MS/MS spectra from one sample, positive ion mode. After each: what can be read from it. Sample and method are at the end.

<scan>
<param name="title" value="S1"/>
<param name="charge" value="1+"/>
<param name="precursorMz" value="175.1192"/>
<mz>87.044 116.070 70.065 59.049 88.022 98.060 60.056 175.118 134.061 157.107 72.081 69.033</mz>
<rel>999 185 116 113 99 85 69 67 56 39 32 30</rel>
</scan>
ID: Likely formula C6H14N4O2 ([M+H]+, ion C6H15N4O2+). (p = 0.93). Retention 4.8 min.
Ranked candidates for C6H14N4O2 [M+H]+: Arginine, NC(N)=NCCCC(N)C(=O)O, p=0.24; none of these, p=0.76
Peaks: 59.049 = C3H7O+; 70.065 = C4H8N+; 87.044 = C4H7O2+ loss of C2H8N4; 98.060 = C5H8NO+ loss of CH7N3O; 116.070 = C5H10NO2+ loss of CH5N3; 175.118 = C6H15N4O2+ (precursor)

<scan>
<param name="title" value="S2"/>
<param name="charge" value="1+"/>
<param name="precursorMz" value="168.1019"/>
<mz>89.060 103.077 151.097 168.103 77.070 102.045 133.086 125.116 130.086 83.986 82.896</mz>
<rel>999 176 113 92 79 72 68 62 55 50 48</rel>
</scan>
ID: The ion is C9H14NO2+. (p = 1.00). Retention 2.8 min.
Peaks: 130.086 = C6H12NO2+ loss of C3H2; 168.103 = C9H14NO2+ (precursor)

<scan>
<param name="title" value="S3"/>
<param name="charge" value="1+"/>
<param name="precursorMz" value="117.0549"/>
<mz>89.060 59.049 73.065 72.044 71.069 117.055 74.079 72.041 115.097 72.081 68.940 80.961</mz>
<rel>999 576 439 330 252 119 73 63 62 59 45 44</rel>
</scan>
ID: The ion is C5H9O3+. May be an in-source fragment. (p = 1.00). Retention 3.1 min.
Peaks: 59.049 = C3H7O+ loss of C2H2O2; 73.065 = C4H9O+ loss of CO2; 89.060 = C4H9O2+ loss of CO; 117.055 = C5H9O3+ (precursor)

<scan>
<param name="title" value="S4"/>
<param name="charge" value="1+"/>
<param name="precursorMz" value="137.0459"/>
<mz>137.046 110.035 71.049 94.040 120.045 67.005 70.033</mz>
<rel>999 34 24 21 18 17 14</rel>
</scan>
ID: Likely formula C5H4N4O ([M+H]+, ion C5H5N4O+). (p = 0.99). Retention 5.5 min.
Ranked candidates for C5H4N4O [M+H]+: Allopurinol, Oc1ncnc2n[nH]cc12, p=0.47; 9-hydroxypurine, On1cnc2cncnc21, p=0.05; none of these, p=0.48
Peaks: 67.005 = C3HNO+•; 94.040 = C4H4N3+ loss of HNCO; 110.035 = C4H4N3O+ loss of HCN; 137.046 = C5H5N4O+ (precursor)

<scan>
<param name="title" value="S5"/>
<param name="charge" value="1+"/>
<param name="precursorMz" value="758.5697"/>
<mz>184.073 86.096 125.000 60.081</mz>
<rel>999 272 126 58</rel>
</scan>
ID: [M+H]+ of PC 34:2, C42H80NO8P (rule-based lipid annotation). Sum composition; the individual chains are not resolved. Retention 3.2 min.
Peaks: 60.081 = C3H10N+; 86.096 = C5H12N+; 125.000 = C2H6O4P+; 184.073 = C5H15NO4P+

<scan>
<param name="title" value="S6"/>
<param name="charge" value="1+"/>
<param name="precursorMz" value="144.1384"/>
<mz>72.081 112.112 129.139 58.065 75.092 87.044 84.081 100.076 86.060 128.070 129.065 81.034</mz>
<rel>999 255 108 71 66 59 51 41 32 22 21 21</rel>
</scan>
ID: The ion is C8H18NO+. (p = 0.99). Retention 5.9 min.
Peaks: 58.065 = C3H8N+ loss of C5H10O; 72.081 = C4H10N+ loss of C4H8O; 84.081 = C5H10N+ loss of C3H8O; 100.076 = C5H10NO+ loss of C3H8; 112.112 = C7H14N+ loss of CH4O

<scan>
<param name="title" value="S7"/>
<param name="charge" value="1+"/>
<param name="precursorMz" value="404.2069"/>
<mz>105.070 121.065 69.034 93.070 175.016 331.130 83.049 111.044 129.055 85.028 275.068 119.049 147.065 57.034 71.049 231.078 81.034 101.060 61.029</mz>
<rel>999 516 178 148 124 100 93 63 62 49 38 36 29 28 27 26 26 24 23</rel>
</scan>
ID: Likely formula C22H26O6 ([M+NH4]+, ion C22H30NO6+). (p = 0.96). Retention 2.7 min.
Ranked candidates for C22H26O6 [M+NH4]+: Cc1ccc(C2OC3COC(c4ccc(C)cc4)OC3C(C(O)CO)O2)cc1, p=0.47; Cc1ccc(C2OCC(C(O)C(O)C3COC(c4ccc(C)cc4)O3)O2)cc1, p=0.09; Cc1ccccc1C1OC2COC(c3ccccc3C)OC2C(C(O)CO)O1, p=0.04; Cc1ccc(C2OCC(C3OC(c4ccc(C)cc4)OC3C(O)CO)O2)cc1, p=0.03; none of these, p=0.37
Peaks: 69.034 = C4H5O+; 83.049 = C5H7O+; 85.028 = C4H5O2+; 93.070 = C7H9+; 105.070 = C8H9+; 111.044 = C6H7O2+; 121.065 = C8H9O+; 129.055 = C6H9O3+

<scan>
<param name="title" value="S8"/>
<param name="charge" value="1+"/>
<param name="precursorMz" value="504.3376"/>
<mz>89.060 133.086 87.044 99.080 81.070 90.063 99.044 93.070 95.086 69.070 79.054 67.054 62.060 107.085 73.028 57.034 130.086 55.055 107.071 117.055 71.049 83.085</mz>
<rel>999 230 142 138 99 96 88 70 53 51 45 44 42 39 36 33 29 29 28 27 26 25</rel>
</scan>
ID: Likely formula C22H46O11 ([M+NH4]+, ion C22H50NO11+). (p = 0.92). Retention 3.3 min.
Ranked candidates for C22H46O11 [M+NH4]+: CCC(CO)(CO)COCCOCCOCCOCCOCCOCCOCCOCCO (in silico), p=0.09; CCC(O)COCCOCCOCCOCCOCCOCCOCCOCCOCCO, p=0.03; none of these, p=0.88
Peaks: 67.054 = C5H7+; 69.070 = C5H9+; 79.054 = C6H7+; 81.070 = C6H9+; 87.044 = C4H7O2+; 89.060 = C4H9O2+; 93.070 = C7H9+; 95.086 = C7H11+; 99.044 = C5H7O2+; 99.080 = C6H11O+; 133.086 = C6H13O3+

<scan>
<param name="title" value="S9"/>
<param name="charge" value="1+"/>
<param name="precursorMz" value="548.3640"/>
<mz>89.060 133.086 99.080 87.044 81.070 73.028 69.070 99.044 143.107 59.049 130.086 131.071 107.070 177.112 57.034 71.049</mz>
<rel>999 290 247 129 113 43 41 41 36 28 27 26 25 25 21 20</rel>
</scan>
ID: Likely formula C24H50O12 ([M+NH4]+, ion C24H54NO12+). Likely class: Organooxygen compounds. (p = 0.96). Retention 3.3 min.
Peaks: 69.070 = C5H9+; 73.028 = C3H5O2+; 81.070 = C6H9+; 87.044 = C4H7O2+; 89.060 = C4H9O2+; 99.044 = C5H7O2+; 99.080 = C6H11O+; 133.086 = C6H13O3+

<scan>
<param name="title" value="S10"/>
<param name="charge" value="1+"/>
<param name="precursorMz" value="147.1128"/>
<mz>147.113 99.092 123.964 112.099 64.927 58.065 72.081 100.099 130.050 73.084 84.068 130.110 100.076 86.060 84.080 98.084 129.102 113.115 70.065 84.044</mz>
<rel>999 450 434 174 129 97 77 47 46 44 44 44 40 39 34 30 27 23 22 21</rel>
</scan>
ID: The ion is C6H15N2O2+. (p = 1.00). Retention 2.5 min.
Peaks: 58.065 = C3H8N+ loss of C3H7NO2; 70.065 = C4H8N+ loss of C2H7NO2; 72.081 = C4H10N+ loss of C2H5NO2; 84.044 = C4H6NO+ loss of C2H9NO; 84.080 = C5H10N+ loss of CH5NO2; 86.060 = C4H8NO+ loss of C2H7NO; 99.092 = C5H11N2+ loss of CH4O2; 100.076 = C5H10NO+ loss of CH5NO; 129.102 = C6H13N2O+ loss of H2O; 147.113 = C6H15N2O2+ (precursor)

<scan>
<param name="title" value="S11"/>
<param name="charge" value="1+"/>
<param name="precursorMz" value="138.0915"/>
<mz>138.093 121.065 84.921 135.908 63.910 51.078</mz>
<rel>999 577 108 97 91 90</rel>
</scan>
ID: The ion is C8H12NO+. (p = 1.00). Retention 5.8 min.
Peaks: 121.065 = C8H9O+ loss of NH3; 138.093 = C8H12NO+ (precursor)

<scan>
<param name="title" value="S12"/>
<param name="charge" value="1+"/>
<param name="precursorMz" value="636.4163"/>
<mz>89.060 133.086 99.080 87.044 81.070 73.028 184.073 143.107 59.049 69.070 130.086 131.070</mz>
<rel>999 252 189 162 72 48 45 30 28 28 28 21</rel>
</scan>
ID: Likely formula C28H58O14 ([M+NH4]+, ion C28H62NO14+). (p = 0.95). Retention 3.3 min.
Peaks: 73.028 = C3H5O2+; 81.070 = C6H9+; 87.044 = C4H7O2+; 89.060 = C4H9O2+; 99.080 = C6H11O+; 133.086 = C6H13O3+

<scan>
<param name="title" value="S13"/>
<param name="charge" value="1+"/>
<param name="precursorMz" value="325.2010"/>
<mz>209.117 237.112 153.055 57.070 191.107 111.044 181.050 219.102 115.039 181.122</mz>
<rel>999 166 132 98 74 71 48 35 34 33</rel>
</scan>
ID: Tentative composition C18H29O5+. (p = 0.84). Retention 2.6 min.
Peaks: 57.070 = C4H9+; 111.044 = C6H7O2+; 153.055 = C8H9O3+; 181.050 = C9H9O4+; 191.107 = C12H15O2+; 209.117 = C12H17O3+; 237.112 = C13H17O4+ loss of C5H12O

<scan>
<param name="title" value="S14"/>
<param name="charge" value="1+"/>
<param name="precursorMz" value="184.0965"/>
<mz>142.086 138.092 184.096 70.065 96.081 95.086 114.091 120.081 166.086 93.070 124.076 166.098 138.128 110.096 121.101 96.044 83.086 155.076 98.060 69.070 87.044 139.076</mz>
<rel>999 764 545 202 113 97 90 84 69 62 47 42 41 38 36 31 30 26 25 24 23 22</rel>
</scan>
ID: Likely formula C9H13NO3 ([M+H]+, ion C9H14NO3+). (p = 0.95). Retention 6.6 min.
Peaks: 70.065 = C4H8N+; 93.070 = C7H9+ loss of C2H5NO3; 95.086 = C7H11+ loss of C2H3NO3; 96.081 = C6H10N+ loss of C3H4O3; 114.091 = C6H12NO+ loss of C3H2O2; 120.081 = C8H10N+ loss of CH2O2 + H2O; 124.076 = C7H10NO+ loss of C2H4O2; 138.092 = C8H12NO+ loss of CH2O2; 142.086 = C7H12NO2+ loss of C2H2O; 166.086 = C9H12NO2+ loss of H2O; 184.096 = C9H14NO3+ (precursor)

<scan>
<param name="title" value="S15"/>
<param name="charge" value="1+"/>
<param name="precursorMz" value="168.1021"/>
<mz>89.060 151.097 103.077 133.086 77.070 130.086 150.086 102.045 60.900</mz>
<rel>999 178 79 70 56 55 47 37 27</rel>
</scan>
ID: The ion is C9H14NO2+. (p = 1.00). Retention 3.4 min.
Peaks: 130.086 = C6H12NO2+ loss of C3H2

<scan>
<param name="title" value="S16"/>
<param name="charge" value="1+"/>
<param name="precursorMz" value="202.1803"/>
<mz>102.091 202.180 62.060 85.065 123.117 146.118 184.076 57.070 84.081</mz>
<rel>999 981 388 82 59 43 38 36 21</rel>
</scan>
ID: Neutral formula C11H23NO2 ([M+H]+); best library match 4-Hydroxy-1-(2-hydroxyethyl)-2,2,6,6-tetramethylpiperidine, SMILES CC1(C)CC(O)CC(C)(C)N1CCO. Regioisomers cannot be ruled out by MS2. Retention 5.2 min.
Peaks: 62.060 = C2H8NO+; 84.081 = C5H10N+ tetrahydropyridinium (piperidine type); 85.065 = C5H9O+; 102.091 = C5H12NO+; 123.117 = C9H15+ loss of C2H9NO2; 146.118 = C7H16NO2+ loss of C4H8; 202.180 = C11H24NO2+ (precursor)

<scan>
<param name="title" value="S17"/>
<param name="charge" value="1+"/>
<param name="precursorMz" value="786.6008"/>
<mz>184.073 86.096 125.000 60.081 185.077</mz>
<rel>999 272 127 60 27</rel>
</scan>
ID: [M+H]+ of PC 36:2, C44H84NO8P (rule-based lipid annotation). Only the total of carbons and double bonds is known. Retention 3.2 min.
Peaks: 60.081 = C3H10N+; 86.096 = C5H12N+; 125.000 = C2H6O4P+; 184.073 = C5H15NO4P+

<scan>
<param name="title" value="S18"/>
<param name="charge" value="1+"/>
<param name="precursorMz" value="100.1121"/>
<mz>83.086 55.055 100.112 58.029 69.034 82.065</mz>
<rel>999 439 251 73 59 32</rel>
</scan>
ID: Neutral formula C6H13N ([M+H]+); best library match Cyclohexylamine, SMILES NC1CCCCC1. A positional isomer or stereoisomer could give the same spectrum. Compound class: Organonitrogen compounds. Retention 3.9 min.
Peaks: 55.055 = C4H7+ loss of C2H7N; 83.086 = C6H11+ loss of NH3; 100.112 = C6H14N+ (precursor)

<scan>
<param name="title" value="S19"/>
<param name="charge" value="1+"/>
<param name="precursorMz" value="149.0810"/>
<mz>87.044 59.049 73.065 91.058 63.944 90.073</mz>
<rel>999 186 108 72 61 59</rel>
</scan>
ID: Likely formula C6H12O4 ([M+H]+, ion C6H13O4+). (p = 0.99). Retention 4.4 min.
Peaks: 59.049 = C3H7O+ loss of C3H6O3; 73.065 = C4H9O+ loss of C2H4O3; 87.044 = C4H7O2+ loss of C2H6O2

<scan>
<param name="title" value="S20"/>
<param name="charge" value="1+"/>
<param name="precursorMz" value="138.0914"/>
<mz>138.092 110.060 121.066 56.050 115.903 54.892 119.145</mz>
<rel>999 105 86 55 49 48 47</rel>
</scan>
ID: Likely formula C8H11NO ([M+H]+, ion C8H12NO+). (p = 0.99). Retention 4.1 min.
Ranked candidates for C8H11NO [M+H]+: p-phenetidine, CCOc1ccc(N)cc1, p=0.30; Tyramine, NCCc1ccc(O)cc1, p=0.08; o-phenetidine, CCOc1ccccc1N, p=0.07; none of these, p=0.55
Peaks: 56.050 = C3H6N+ loss of C5H6O; 110.060 = C6H8NO+ loss of C2H4; 121.066 = C8H9O+ loss of NH3; 138.092 = C8H12NO+ (precursor)

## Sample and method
Organism: Mus musculus
Acquired on: Q Exactive
Study design: Metabolomics of mouse bone marrow-derived macrophages grown with fully carbon-13 labeled glucose, in a study of hexokinase.
Material: bone marrow-derived macrophages
Method: Q Exactive; 13C6-glucose labelling
Title: Hexokinase BMDM Metabolomics fully labeled carbon glucose
